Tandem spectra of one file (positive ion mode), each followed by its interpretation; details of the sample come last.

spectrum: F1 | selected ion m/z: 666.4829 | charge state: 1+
- 144.1023(133) "C7H14NO2+"
- 157.1333(173) "C8H17N2O+"
- 161.0919(543) "C6H13N2O3+"
- 185.1280(435) "C9H17N2O2+"
- 185.1647(177) "C10H21N2O+"
- 213.1595(300) "C11H21N2O2+"
- 229.1544(159) "C11H21N2O3+"
- 237.2206(199) "C16H29O+"
- 266.2482(291) "C17H32NO+"
- 274.1754(153) "C12H24N3O4+"
- 294.2431(963) "C18H32NO2+"
- 295.2459(146)
- 312.2532(424) "C18H34NO3+"
- 365.3152(159)
- 383.2906(218)
- 393.3110(739)
- 394.3132(160)
- 411.3219(999)
- 412.3248(225)
- 454.3318(338) "C24H44N3O5+"
- 454.3607(384)
- 482.3595(247)
- 496.3755(137)
- 506.3956(196)
- 508.3754(191)
- 524.4061(481)
- 525.4025(464)
- 526.4039(135)
- 553.3960(285)
- 567.4437(188) "C31H59N4O5+ (C4H5NO2 lost)"
- 595.4435(392) "C32H59N4O6+ (C3H5NO lost)"
- 596.4458(161)
- 621.4594(136) "C34H61N4O6+ (CH3NO lost)"
- 638.4853(430) "C34H64N5O6+ (CO lost)"
- 639.4886(145)
- 666.4800(460) "C35H64N5O7+ precursor"
C35H64N5O7+; most likely C35H63N5O7 as [M+H]+. No structure assigned. RT 545 s.
Structure candidates for C35H63N5O7 [M+H]+, most likely first: CC(C)CCCCC(C)(C)CCCC1CC(=O)NCC(=O)NC(C(C)C)C(=O)NC(CC(C)C)C(=O)NC(C)C(=O)NC(C)C(=O)O1: 0.15; CCCCCCCC(C)CC(C)C1OC(=O)C(C)NC(=O)C(C)NC(=O)C(CC(C)C)NC(=O)C(C(C)C)NC(=O)CNC(=O)C1C (in silico): 0.07; none of these: 0.78

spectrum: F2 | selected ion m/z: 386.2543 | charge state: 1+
- 93.0709(115) "C7H9+"
- 95.0860(141) "C7H11+"
- 105.0692(157) "C8H9+"
- 107.0861(141) "C8H11+"
- 109.1009(245) "C8H13+"
- 117.0704(145) "C9H9+"
- 119.0855(130) "C9H11+"
- 121.1018(263) "C9H13+"
- 131.0854(205) "C10H11+"
- 133.1015(241) "C10H13+"
- 135.1160(185) "C10H15+"
- 137.0955(147) "C9H13O+"
- 145.1001(335) "C11H13+"
- 147.1163(265) "C11H15+"
- 149.0954(262) "C10H13O+"
- 149.1325(128) "C11H17+"
- 155.1055(157) "C9H15O2+"
- 159.1171(338) "C12H15+"
- 161.0953(103) "C11H13O+"
- 161.1310(192) "C12H17+"
- 163.1111(352) "C11H15O+"
- 171.1159(151) "C13H15+"
- 173.1319(252) "C13H17+"
- 175.1096(123) "C12H15O+"
- 177.1269(168) "C12H17O+"
- 239.1769(165) "C18H23+"
- 247.2051(135) "C17H27O+"
- 257.1895(167) "C18H25O+"
- 265.2163(210) "C17H29O2+"
- 275.2000(909) "C18H27O2+"
- 276.2032(166)
- 287.1983(129) "C19H27O2+ (CH9NO4 lost)"
- 293.2106(999) "C18H29O3+ (C2H7NO3 lost)"
- 294.2120(176)
- 304.2265(440) "C19H30NO2+ (CH6O4 lost)"
- 322.2351(117) "C19H32NO3+ (CH2O2 + H2O lost)"
C20H36NO6+; most likely C20H35NO6 as [M+H]+. No structure assigned. Likely class: Carboxylic acids and derivatives. RT 376 s.

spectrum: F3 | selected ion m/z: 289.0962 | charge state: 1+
- 197.0705(50) "C12H9N2O+ (C6H4O lost)"
- 243.0911(100) "C17H11N2+ (CH2O2 lost)"
- 261.1013(54) "C17H13N2O+ (CO lost)"
- 271.0869(45) "C18H11N2O+ (H2O lost)"
- 272.0685(35) "C18H10NO2+ (NH3 lost)"
- 289.0967(999) "C18H13N2O2+ precursor"
C18H13N2O2+; most likely C18H12N2O2 as [M+H]+. No structure assigned. RT 251 s.
Structure candidates for C18H12N2O2 [M+H]+, most likely first: 1-phenyl-9H-pyrido[3,4-b]indole-3-carboxylic acid, O=C(O)c1cc2c([nH]c3ccccc32)c(-c2ccccc2)n1: 0.33; none of these: 0.67

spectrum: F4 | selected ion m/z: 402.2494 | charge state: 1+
- 105.0709(117) "C8H9+"
- 107.0851(225) "C8H11+"
- 119.0856(124) "C9H11+"
- 121.1010(274) "C9H13+"
- 123.0812(187) "C8H11O+"
- 125.0961(150) "C8H13O+"
- 131.0862(163) "C10H11+"
- 133.1013(135) "C10H13+"
- 135.0800(168) "C9H11O+"
- 139.1109(170) "C9H15O+"
- 145.1012(193) "C11H13+"
- 147.0795(115) "C10H11O+"
- 149.0963(133) "C10H13O+"
- 151.0743(197) "C9H11O2+"
- 161.0958(130) "C11H13O+"
- 171.1132(167)
- 175.1122(114) "C12H15O+"
- 185.1169(173) "C10H17O3+"
- 189.1258(117) "C13H17O+"
- 211.1324(140) "C12H19O3+"
- 227.1788(108) "C17H23+"
- 228.1211(127) "C11H18NO4+"
- 237.1626(125) "C18H21+"
- 245.1901(106) "C17H25O+"
- 255.1736(243) "C18H23O+"
- 263.1996(197) "C17H27O2+"
- 273.1844(999) "C18H25O2+"
- 274.1876(166)
- 291.1942(556) "C18H27O3+"
- 292.1986(117)
- 293.2097(106) "C18H29O3+"
- 302.2117(213) "C19H28NO2+"
- 309.2048(191) "C18H29O4+ (C2H7NO3 lost)"
- 320.2216(329) "C19H30NO3+ (CH6O4 lost)"
- 348.2162(225) "C20H30NO4+ (3 H2O lost)"
- 366.2262(119) "C20H32NO5+ (2 H2O lost)"
C20H36NO7+; most likely C20H35NO7 as [M+H]+. No structure assigned. RT 330 s.
Structure candidates for C20H35NO7 [M+H]+, most likely first: CCC(O)C=CC1OC(C(O)CCCCCCCC(=O)NCC(=O)O)CC1O (in silico): 0.08; CCC(O)C=CC(O)C1CC(O)C(CCCCCCCC(=O)NCC(=O)O)O1 (in silico): 0.03; none of these: 0.89

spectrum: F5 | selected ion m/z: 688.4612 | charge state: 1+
- 433.3028(7)
- 478.2258(9) "C20H33N5NaO7+"
- 500.3829(12)
- 546.3889(26)
- 571.4177(20)
- 617.4241(135)
- 618.4255(62)
- 685.9484(8)
- 688.4619(999) "C35H63N5NaO7+ precursor"
C35H63N5NaO7+; most likely C35H63N5O7 as [M+Na]+. No structure assigned. RT 543 s.
Structure candidates for C35H63N5O7 [M+Na]+, most likely first: CCCCCCCC(C)CC(C)C1OC(=O)C(C)NC(=O)C(C)NC(=O)C(CC(C)C)NC(=O)C(C(C)C)NC(=O)CNC(=O)C1C (in silico): 0.14; CC(C)CCCCC(C)(C)CCCC1CC(=O)NCC(=O)NC(C(C)C)C(=O)NC(CC(C)C)C(=O)NC(C)C(=O)NC(C)C(=O)O1: 0.08; none of these: 0.78

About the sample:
Organism listed for the study: Homo sapiens
Instrument: maXis
Preparation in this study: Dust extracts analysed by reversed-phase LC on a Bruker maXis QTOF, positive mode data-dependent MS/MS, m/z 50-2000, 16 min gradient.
Title: Mattress Dust
Keywords: asthma
MassIVE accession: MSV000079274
